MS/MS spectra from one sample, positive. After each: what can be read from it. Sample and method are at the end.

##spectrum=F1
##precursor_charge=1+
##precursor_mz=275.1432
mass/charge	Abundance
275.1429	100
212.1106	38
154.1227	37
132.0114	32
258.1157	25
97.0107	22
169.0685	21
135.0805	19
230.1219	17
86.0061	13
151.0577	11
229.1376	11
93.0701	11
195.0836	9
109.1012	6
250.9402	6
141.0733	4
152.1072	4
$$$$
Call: Ion C12H23N2O3S+, likely [M+H]+ of C12H22N2O3S; structure open. Observed at 1.8 min.
Peaks:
- m/z 275.1429 precursor
- m/z 258.1157 C12H20NO3S+ loss of NH3
- m/z 230.1219 C11H20NO2S+ loss of CH3NO
- m/z 229.1376 C11H21N2OS+ loss of CH2O2
- m/z 212.1106 C11H18NOS+ loss of CH5NO2
- m/z 195.0836 C11H15OS+ loss of CH8N2O2
- m/z 169.0685 C9H13OS+ loss of C3H10N2O2
- m/z 154.1227 C9H16NO+ loss of C3H7NO2S
- m/z 152.1072 C9H14NO+ loss of C3H9NO2S
- m/z 151.0577 C9H11S+ loss of C3H12N2O3
- m/z 141.0733 C8H13S+ loss of C4H10N2O3
- m/z 135.0805 C9H11O+ loss of C3H12N2O2S
- m/z 132.0114 C4H6NO2S+ loss of C8H17NO
- m/z 109.1012 C8H13+ loss of C4H10N2O3S
- m/z 97.0107 C5H5S+ loss of C7H18N2O3
- m/z 93.0701 C7H9+ loss of C5H14N2O3S
- m/z 86.0061 C3H4NS+ loss of C9H19NO3
Structure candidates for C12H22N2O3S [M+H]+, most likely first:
- NC(=O)CCCCCCCC1NC(C(=O)O)CS1 (in silico), p=13%
- not listed, p=87%

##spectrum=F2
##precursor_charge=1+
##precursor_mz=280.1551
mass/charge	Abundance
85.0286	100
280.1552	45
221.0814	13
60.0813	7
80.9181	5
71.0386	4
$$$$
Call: Ion formula C15H22NO4+; adduct and structure open. Observed at 1.8 min.
Peaks:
- m/z 280.1552 precursor
- m/z 221.0814 C12H13O4+ loss of C3H9N
- m/z 85.0286 C4H5O2+ loss of C11H17NO2
- m/z 60.0813 C3H10N+

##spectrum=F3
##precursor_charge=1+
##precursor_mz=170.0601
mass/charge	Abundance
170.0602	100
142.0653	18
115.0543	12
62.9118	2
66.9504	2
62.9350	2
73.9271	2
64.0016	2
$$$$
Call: Ion formula C11H8NO+; adduct and structure open. Observed at 0.7 min.
Peaks:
- m/z 170.0602 precursor
- m/z 142.0653 C10H8N+ loss of CO
- m/z 115.0543 C9H7+ loss of C2HNO
Structure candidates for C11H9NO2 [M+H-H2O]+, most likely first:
- Indoleacrylic acid, O=C(O)C=Cc1c[nH]c2ccccc12, p=30%
- 3-amino-2-naphthoic acid, Nc1cc2ccccc2cc1C(=O)O, p=4%
- not listed, p=66%

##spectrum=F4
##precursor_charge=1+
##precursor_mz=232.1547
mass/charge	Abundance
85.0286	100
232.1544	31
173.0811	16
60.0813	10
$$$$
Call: Lipid CAR 4:0 (C11H22NO4, [M]+), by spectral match. Branching and the place of the chain on the backbone are not determined. Observed at 0.5 min.
Peaks:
- m/z 232.1544 precursor
- m/z 173.0811 C8H13O4+ loss of C3H9N
- m/z 85.0286 C4H5O2+ loss of C7H17NO2
- m/z 60.0813 C3H10N+ loss of C8H12O4

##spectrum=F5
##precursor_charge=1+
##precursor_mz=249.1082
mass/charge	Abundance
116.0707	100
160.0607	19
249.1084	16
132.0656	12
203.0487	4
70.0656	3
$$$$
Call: Ion C9H17N2O6+, likely [M+H]+ of C9H16N2O6; structure open. Observed at 0.4 min.
Peaks:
- m/z 249.1084 precursor
- m/z 160.0607 C6H10NO4+ loss of C3H7NO2
- m/z 132.0656 C5H10NO3+ loss of C4H7NO3
- m/z 116.0707 C5H10NO2+ loss of C4H7NO4
Structure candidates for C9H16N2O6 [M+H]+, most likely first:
- 2-[2-[bis(carboxymethyl)amino]ethyl-methylamino]acetic acid, CN(CCN(CC(=O)O)CC(=O)O)CC(=O)O, p=49%
- CC(NCCN(CC(=O)O)CC(=O)O)C(=O)O (in silico), p=6%
- not listed, p=45%

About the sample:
Organism or sample type: Homo sapiens
Mass spectrometer: Q Exactive
Study design: The study compares plasma metabolomes between disease states, with matched samples from the same children.
Clinical group: convalescent (healthy)
Extract: methanol-water 4:1
Method: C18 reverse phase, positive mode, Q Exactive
Material: blood plasma
Study: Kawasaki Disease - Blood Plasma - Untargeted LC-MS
